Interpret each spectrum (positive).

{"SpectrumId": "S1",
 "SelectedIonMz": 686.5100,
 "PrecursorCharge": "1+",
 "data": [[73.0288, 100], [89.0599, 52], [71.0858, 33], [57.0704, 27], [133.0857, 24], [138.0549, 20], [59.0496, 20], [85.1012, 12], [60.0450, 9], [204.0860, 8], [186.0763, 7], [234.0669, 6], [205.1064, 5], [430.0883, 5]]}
Composition C34H72NO12+; not identified further. Elutes at 5.1 min.

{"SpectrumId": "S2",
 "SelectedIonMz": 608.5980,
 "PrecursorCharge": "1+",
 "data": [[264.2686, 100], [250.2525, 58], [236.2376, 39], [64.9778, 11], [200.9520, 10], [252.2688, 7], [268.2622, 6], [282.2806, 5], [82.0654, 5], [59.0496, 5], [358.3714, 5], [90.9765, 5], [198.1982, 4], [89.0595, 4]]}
ceramide; Cer 39:1;O2; C39H77NO3; [M+H]+. Elutes at 5.0 min.

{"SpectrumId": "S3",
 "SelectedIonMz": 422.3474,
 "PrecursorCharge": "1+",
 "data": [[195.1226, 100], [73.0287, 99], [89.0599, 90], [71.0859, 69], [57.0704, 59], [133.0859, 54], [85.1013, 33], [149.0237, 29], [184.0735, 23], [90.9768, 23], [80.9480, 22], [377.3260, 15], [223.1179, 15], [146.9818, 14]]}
Likely formula C22H44O6 ([M+NH4]+, ion C22H48NO6+). Elutes at 5.1 min.
Ranked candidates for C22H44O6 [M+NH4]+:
CCCCCCCCCCCCCOCCOCCOCCOCCOC=O (in silico), p=0.20
none of these, p=0.80

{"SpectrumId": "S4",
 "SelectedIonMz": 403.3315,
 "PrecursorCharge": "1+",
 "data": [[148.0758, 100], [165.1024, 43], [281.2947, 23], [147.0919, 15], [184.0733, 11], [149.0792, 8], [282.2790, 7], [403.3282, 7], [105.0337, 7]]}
Likely formula C25H42N2O2 ([M+H]+, ion C25H43N2O2+). Likely class: Benzene and substituted derivatives. Elutes at 5.1 min.

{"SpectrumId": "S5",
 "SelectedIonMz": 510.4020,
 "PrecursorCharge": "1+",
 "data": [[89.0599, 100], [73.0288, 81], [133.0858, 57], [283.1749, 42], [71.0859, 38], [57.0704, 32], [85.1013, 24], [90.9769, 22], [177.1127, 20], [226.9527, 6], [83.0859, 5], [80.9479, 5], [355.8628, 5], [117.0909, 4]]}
Likely formula C26H52O8 ([M+NH4]+, ion C26H56NO8+). Likely class: Carboxylic acids and derivatives. Elutes at 5.1 min.
Ranked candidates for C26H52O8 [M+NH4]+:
CCCCCCCCCCCCCOCCOCCOCCOCCOCCOCCOC=O (in silico), p=0.05
CCCCCCCCCCCCCC(=O)OCCOCCOCCOCCOCCOCCO, p=0.05
none of these, p=0.90

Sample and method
Source: Homo sapiens
Mass spectrometer: Q Exactive
Method: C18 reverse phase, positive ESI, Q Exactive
Run type: standard
Extract: ethanol-water (9:1)
Tags: SEED, untargeted metabolomics, fecal
